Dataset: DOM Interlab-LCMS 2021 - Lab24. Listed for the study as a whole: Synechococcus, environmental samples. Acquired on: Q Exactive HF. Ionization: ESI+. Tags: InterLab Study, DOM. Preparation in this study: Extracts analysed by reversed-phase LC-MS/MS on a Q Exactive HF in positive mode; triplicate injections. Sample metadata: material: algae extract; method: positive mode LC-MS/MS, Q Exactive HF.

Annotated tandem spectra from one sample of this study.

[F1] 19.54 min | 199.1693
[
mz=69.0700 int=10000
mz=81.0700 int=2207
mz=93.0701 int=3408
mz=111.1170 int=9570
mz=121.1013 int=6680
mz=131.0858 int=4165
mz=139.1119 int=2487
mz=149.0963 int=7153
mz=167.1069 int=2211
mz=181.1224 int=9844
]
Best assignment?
Ion C12H23O2+, likely [M+H]+ of C12H22O2; structure open.
Annotated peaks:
  139.1119 C9H15O+
  111.1170 C8H15+
  93.0701 C7H9+
  81.0700 C6H9+
  69.0700 C5H9+

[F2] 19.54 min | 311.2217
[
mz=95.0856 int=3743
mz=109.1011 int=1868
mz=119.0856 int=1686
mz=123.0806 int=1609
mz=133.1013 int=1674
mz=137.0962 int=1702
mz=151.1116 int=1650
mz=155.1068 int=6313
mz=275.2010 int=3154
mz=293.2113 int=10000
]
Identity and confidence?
Composition C18H31O4+; not identified further.
Annotated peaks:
  293.2113 C18H29O3+
  275.2010 C18H27O2+
  155.1068 C9H15O2+
  151.1116 C10H15O+
  137.0962 C9H13O+
  133.1013 C10H13+
  123.0806 C8H11O+
  119.0856 C9H11+
  109.1011 C8H13+
  95.0856 C7H11+

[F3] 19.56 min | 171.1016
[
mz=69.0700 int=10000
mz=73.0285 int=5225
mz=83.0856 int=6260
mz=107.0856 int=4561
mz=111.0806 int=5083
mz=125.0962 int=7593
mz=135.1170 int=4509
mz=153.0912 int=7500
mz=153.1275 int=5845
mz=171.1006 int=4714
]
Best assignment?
Ion C9H15O3+, likely [M+H]+ of C9H14O3; structure open.
Annotated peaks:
  171.1006 precursor
  153.0912 C9H13O2+
  125.0962 C8H13O+
  111.0806 C7H11O+
  107.0856 C8H11+
  83.0856 C6H11+
  73.0285 C3H5O2+
  69.0700 C5H9+
Chance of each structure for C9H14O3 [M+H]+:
  4-hydroxybut-2-enyl 2-methylbut-2-enoate, CC=C(C)C(=O)OCC=CCO (0.09)
  [(Z)-hex-2-enyl] 2-oxopropanoate, CCCC=CCOC(=O)C(C)=O (0.04)
  not listed (0.87)

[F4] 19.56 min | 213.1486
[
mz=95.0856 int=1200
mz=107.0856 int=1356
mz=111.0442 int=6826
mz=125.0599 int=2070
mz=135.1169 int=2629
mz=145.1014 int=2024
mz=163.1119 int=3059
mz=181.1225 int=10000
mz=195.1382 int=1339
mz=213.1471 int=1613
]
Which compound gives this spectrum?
Composition C12H21O3+; not identified further.
Annotated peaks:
  213.1471 precursor
  195.1382 C12H19O2+
  181.1225 C11H17O2+
  163.1119 C11H15O+
  145.1014 C11H13+
  135.1169 C10H15+
  125.0599 C7H9O2+
  111.0442 C6H7O2+
  107.0856 C8H11+
  95.0856 C7H11+

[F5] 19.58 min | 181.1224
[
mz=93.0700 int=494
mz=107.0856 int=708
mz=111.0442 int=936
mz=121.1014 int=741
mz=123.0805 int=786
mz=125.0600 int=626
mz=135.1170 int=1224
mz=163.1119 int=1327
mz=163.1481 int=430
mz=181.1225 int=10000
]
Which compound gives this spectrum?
Composition C11H17O2+; not identified further. Possibly an in-source product of F1.
Annotated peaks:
  181.1225 precursor
  163.1119 C11H15O+
  135.1170 C10H15+
  125.0600 C7H9O2+
  123.0805 C8H11O+
  111.0442 C6H7O2+
  107.0856 C8H11+
  93.0700 C7H9+
